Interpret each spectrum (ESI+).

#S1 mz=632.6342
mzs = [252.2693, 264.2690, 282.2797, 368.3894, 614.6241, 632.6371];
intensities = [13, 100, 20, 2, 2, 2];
ion = ["C17H34N+", "C18H34N+", "C18H36NO+", "", "", "C42H82NO2+ precursor"]
Head-group and chain ions give ceramide: Cer 18:1;O2/24:0, C42H83NO3, [M+H-H2O]+. Observed at 25.4 min.

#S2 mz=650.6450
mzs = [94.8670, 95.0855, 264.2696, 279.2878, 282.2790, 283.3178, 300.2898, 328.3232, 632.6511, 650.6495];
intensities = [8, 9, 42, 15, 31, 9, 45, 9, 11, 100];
ion = ["", "C7H11+", "C18H34N+", "", "C18H36NO+", "", "C18H38NO2+", "", "", "C42H84NO3+ precursor"]
Lipid: Cer 18:1;O2/24:0 (C42H83NO3, [M+H]+). Observed at 25.5 min.

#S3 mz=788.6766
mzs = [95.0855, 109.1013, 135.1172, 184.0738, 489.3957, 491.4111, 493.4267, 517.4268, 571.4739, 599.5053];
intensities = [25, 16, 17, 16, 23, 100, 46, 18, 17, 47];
ion = ["C7H11+", "C8H13+", "C10H15+", "", "C31H53O4+", "C31H55O4+", "C31H57O4+", "C33H57O4+", "C37H63O4+", "C39H67O4+"]
Lipid: TG 46:4 (C49H86O6, [M+NH4]+). Observed at 25.6 min.

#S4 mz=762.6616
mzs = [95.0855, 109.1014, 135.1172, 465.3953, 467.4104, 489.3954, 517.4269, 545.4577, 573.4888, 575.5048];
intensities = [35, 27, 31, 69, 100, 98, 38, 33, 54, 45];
ion = ["C7H11+", "C8H13+", "C10H15+", "C29H53O4+", "C29H55O4+", "C31H53O4+", "C33H57O4+", "C35H61O4+", "C37H65O4+", "C37H67O4+"]
triacylglycerol; TG 44:3; C47H84O6; [M+NH4]+. Observed at 25.6 min.

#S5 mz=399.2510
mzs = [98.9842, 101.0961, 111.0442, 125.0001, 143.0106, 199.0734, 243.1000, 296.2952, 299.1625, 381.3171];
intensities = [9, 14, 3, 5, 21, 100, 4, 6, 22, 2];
ion = ["H4O4P+", "C6H13O+", "", "C2H6O4P+", "C2H8O5P+", "C6H16O5P+", "C8H20O6P+", "", "C12H28O6P+", ""]
C18H39O7P, [M+H]+: Tri(butoxyethyl)phosphate or an isomer (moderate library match). CCCCOCCOP(=O)(OCCOCCCC)OCCOCCCC. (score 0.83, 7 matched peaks). Observed at 25.6 min.

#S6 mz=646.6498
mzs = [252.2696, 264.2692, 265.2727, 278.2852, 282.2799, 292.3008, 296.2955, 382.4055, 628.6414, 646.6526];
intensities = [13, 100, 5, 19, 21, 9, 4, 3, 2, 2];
ion = ["C17H34N+", "C18H34N+", "", "C19H36N+", "C18H36NO+", "C20H38N+", "", "", "", "C43H84NO2+ precursor"]
Level 3: Cer 18:1;O2/25:0 | C43H85NO3 | [M+H-H2O]+. Observed at 25.7 min.

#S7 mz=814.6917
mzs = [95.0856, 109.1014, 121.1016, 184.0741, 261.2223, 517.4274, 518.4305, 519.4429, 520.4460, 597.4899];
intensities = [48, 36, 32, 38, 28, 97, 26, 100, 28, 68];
ion = ["C7H11+", "C8H13+", "C9H13+", "", "C18H29O+", "C33H57O4+", "", "C33H59O4+", "", "C39H65O4+"]
triacylglycerol; TG 48:5; C51H88O6; [M+NH4]+. Observed at 25.7 min.

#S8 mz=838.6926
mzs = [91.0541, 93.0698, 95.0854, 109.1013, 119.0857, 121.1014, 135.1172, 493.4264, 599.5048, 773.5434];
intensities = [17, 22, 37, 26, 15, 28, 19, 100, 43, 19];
ion = ["C7H7+", "C7H9+", "C7H11+", "C8H13+", "C9H11+", "C9H13+", "C10H15+", "C31H57O4+", "C39H67O4+", ""]
triacylglycerol; TG 50:7; C53H88O6; [M+NH4]+. Observed at 25.7 min.

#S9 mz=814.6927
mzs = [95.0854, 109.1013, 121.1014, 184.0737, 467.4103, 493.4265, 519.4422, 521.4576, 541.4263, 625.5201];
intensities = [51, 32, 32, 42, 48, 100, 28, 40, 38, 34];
ion = ["C7H11+", "C8H13+", "C9H13+", "", "C29H55O4+", "C31H57O4+", "C33H59O4+", "C33H61O4+", "C35H57O4+", "C41H69O4+"]
triacylglycerol; TG 48:5; C51H88O6; [M+NH4]+. Sum composition; the individual chains are not resolved. Observed at 25.9 min.

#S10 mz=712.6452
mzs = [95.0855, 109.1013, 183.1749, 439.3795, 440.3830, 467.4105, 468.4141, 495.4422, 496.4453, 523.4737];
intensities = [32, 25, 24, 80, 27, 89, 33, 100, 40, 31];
ion = ["C7H11+", "C8H13+", "C12H23O+", "C27H51O4+", "", "C29H55O4+", "", "C31H59O4+", "", "C33H63O4+"]
Level 3: TG 40:0 | C43H82O6 | [M+NH4]+. Sum composition; the individual chains are not resolved. Observed at 25.9 min.

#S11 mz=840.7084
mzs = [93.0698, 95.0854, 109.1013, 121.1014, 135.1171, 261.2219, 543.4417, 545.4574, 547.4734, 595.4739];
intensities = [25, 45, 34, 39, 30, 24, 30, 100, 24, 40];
ion = ["C7H9+", "C7H11+", "C8H13+", "C9H13+", "C10H15+", "C18H29O+", "C35H59O4+", "C35H61O4+", "C35H63O4+", "C39H63O4+"]
[M+NH4]+ of TG 50:6, C53H90O6 (rule-based lipid annotation). Observed at 25.9 min.

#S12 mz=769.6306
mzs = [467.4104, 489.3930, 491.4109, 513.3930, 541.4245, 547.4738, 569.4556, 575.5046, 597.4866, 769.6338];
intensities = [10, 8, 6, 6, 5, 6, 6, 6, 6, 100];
ion = ["C29H55O4+", "", "C31H55O4+", "C31H54NaO4+", "C33H58NaO4+", "C35H63O4+", "C35H62NaO4+", "", "C37H66NaO4+", "C47H86NaO6+ precursor"]
Likely formula C47H86O6 ([M+Na]+, ion C47H86NaO6+). Class: Glycerolipids. Estimated probability 0.93. Observed at 26.1 min.

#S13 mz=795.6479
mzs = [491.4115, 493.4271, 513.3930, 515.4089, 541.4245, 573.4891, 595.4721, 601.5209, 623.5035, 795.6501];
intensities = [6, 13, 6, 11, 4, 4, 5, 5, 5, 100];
ion = ["C31H55O4+", "C31H57O4+", "", "", "", "C37H65O4+", "C37H64NaO4+", "C39H69O4+", "C39H68NaO4+", "C49H88NaO6+ precursor"]
Likely formula C49H88O6 ([M+Na]+, ion C49H88NaO6+). Class: Glycerolipids. Estimated probability 0.91. Observed at 26.1 min.

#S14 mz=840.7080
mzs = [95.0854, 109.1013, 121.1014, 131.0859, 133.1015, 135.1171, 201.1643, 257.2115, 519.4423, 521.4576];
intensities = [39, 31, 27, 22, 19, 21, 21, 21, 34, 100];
ion = ["C7H11+", "C8H13+", "C9H13+", "C10H11+", "C10H13+", "C10H15+", "C15H21+", "C15H29O3+", "C33H59O4+", "C33H61O4+"]
Level 3: TG 50:6 | C53H90O6 | [M+NH4]+. Observed at 26.1 min.

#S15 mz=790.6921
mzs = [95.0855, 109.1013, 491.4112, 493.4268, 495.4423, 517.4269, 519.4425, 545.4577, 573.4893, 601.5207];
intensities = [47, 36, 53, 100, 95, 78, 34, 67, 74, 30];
ion = ["C7H11+", "C8H13+", "C31H55O4+", "C31H57O4+", "C31H59O4+", "C33H57O4+", "C33H59O4+", "C35H61O4+", "C37H65O4+", "C39H69O4+"]
Lipid: TG 46:3 (C49H88O6, [M+NH4]+). Observed at 26.2 min.

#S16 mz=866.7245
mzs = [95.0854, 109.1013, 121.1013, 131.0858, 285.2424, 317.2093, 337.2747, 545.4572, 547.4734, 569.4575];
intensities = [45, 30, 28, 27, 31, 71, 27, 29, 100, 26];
ion = ["C7H11+", "C8H13+", "C9H13+", "C10H11+", "C17H33O3+", "", "C21H37O3+", "C35H61O4+", "C35H63O4+", "C37H61O4+"]
Lipid: TG 52:7 (C55H92O6, [M+NH4]+). Observed at 26.2 min.

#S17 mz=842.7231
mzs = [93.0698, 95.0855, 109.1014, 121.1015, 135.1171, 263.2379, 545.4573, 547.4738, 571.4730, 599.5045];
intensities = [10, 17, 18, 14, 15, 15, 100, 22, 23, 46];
ion = ["C7H9+", "C7H11+", "C8H13+", "C9H13+", "C10H15+", "C18H31O+", "C35H61O4+", "C35H63O4+", "C37H63O4+", "C39H67O4+"]
triacylglycerol; TG 50:5; C53H92O6; [M+NH4]+. Observed at 26.2 min.

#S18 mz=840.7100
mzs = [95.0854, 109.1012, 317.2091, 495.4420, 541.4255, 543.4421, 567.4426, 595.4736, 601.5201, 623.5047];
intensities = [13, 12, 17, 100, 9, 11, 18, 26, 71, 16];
ion = ["C7H11+", "C8H13+", "", "C31H59O4+", "C35H57O4+", "C35H59O4+", "C37H59O4+", "C39H63O4+", "C39H69O4+", "C41H67O4+"]
triacylglycerol; TG 50:6; C53H90O6; [M+NH4]+. Observed at 26.2 min.

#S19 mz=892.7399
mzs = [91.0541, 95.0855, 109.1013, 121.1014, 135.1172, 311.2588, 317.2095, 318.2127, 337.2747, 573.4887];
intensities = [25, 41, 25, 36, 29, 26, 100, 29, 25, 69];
ion = ["C7H7+", "C7H11+", "C8H13+", "C9H13+", "C10H15+", "C19H35O3+", "", "", "C21H37O3+", "C37H65O4+"]
[M+NH4]+ of TG 54:8, C57H94O6 (rule-based lipid annotation). Observed at 26.3 min.

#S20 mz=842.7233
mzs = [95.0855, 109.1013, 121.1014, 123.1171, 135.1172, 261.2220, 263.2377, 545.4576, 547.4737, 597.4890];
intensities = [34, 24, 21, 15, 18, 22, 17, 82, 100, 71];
ion = ["C7H11+", "C8H13+", "C9H13+", "C9H15+", "C10H15+", "C18H29O+", "C18H31O+", "C35H61O4+", "C35H63O4+", "C39H65O4+"]
Lipid: TG 50:5 (C53H92O6, [M+NH4]+). Sum composition; the individual chains are not resolved. Observed at 26.4 min.

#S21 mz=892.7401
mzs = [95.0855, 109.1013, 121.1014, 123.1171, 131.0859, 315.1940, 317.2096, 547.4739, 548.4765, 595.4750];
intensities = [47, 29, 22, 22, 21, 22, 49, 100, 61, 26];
ion = ["C7H11+", "C8H13+", "C9H13+", "C9H15+", "C10H11+", "", "", "C35H63O4+", "", "C39H63O4+"]
[M+NH4]+ of TG 54:8, C57H94O6 (rule-based lipid annotation). Observed at 26.4 min.

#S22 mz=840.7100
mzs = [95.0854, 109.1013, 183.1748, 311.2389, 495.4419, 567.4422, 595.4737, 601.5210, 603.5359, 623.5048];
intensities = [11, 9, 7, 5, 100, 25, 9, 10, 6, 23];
ion = ["C7H11+", "C8H13+", "C12H23O+", "C22H31O+", "C31H59O4+", "C37H59O4+", "C39H63O4+", "C39H69O4+", "C39H71O4+", "C41H67O4+"]
triacylglycerol; TG 50:6; C53H90O6; [M+NH4]+. Observed at 26.4 min.

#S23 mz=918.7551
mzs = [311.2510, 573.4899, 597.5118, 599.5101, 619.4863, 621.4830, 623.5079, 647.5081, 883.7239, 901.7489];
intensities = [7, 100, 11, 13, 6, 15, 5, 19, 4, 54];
ion = ["", "C37H65O4+", "", "", "", "", "", "", "", "C59H99NO5+•"]
Ion formula C59H100NO6+; adduct and structure open. Class: Glycerolipids. Estimated probability 0.97. Observed at 26.5 min.

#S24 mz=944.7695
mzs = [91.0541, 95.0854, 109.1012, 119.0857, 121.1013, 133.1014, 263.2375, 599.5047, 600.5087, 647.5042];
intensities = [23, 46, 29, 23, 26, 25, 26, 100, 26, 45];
ion = ["C7H7+", "C7H11+", "C8H13+", "C9H11+", "C9H13+", "C10H13+", "C18H31O+", "C39H67O4+", "", "C43H67O4+"]
triacylglycerol; TG 58:10; C61H98O6; [M+NH4]+. Observed at 26.5 min.

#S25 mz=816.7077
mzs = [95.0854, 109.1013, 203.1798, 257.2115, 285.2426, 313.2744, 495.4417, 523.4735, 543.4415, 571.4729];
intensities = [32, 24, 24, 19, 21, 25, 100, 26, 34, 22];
ion = ["C7H11+", "C8H13+", "C15H23+", "C15H29O3+", "C17H33O3+", "C19H37O3+", "C31H59O4+", "C33H63O4+", "C35H59O4+", "C37H63O4+"]
[M+NH4]+ of TG 48:4, C51H90O6 (rule-based lipid annotation). Observed at 26.5 min.

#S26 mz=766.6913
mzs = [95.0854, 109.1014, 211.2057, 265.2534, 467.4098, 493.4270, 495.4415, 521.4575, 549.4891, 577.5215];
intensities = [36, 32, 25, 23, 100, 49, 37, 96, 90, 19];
ion = ["C7H11+", "C8H13+", "C14H27O+", "C18H33O+", "C29H55O4+", "C31H57O4+", "C31H59O4+", "C33H61O4+", "C35H65O4+", "C37H69O4+"]
[M+NH4]+ of TG 44:1, C47H88O6 (rule-based lipid annotation). Observed at 26.5 min.

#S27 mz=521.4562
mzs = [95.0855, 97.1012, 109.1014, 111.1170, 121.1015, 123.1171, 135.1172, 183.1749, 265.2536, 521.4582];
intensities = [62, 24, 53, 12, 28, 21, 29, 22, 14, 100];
ion = ["C7H11+", "C7H13+", "C8H13+", "C8H15+", "C9H13+", "C9H15+", "C10H15+", "C12H23O+", "C18H33O+", "C33H61O4+ precursor"]
Ion formula C33H61O4+; adduct and structure open. Estimated probability 1.00. Observed at 26.6 min.

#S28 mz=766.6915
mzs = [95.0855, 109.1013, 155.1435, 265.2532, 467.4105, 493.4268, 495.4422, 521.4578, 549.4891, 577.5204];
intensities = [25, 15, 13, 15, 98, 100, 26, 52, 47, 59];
ion = ["C7H11+", "C8H13+", "C10H19O+", "C18H33O+", "C29H55O4+", "C31H57O4+", "C31H59O4+", "C33H61O4+", "C35H65O4+", "C37H69O4+"]
triacylglycerol; TG 44:1; C47H88O6; [M+NH4]+. Observed at 26.7 min.

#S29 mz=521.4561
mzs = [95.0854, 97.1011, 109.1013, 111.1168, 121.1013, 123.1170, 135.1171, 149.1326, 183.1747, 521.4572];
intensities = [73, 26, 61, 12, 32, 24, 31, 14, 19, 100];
ion = ["C7H11+", "C7H13+", "C8H13+", "C8H15+", "C9H13+", "C9H15+", "C10H15+", "C11H17+", "C12H23O+", "C33H61O4+ precursor"]
Ion formula C33H61O4+; adduct and structure open. Class: Glycerolipids. Estimated probability 1.00. Observed at 26.7 min.

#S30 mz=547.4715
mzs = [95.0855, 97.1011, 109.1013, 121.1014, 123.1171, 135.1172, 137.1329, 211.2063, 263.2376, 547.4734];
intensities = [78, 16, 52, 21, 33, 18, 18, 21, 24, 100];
ion = ["C7H11+", "C7H13+", "C8H13+", "C9H13+", "C9H15+", "C10H15+", "C10H17+", "C14H27O+", "C18H31O+", "C35H63O4+ precursor"]
Ion formula C35H63O4+; adduct and structure open. Class: Glycerolipids. Estimated probability 0.97. Observed at 26.8 min.

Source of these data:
Organism: Homo sapiens
Acquired on: LTQ Velos ETD
Sample: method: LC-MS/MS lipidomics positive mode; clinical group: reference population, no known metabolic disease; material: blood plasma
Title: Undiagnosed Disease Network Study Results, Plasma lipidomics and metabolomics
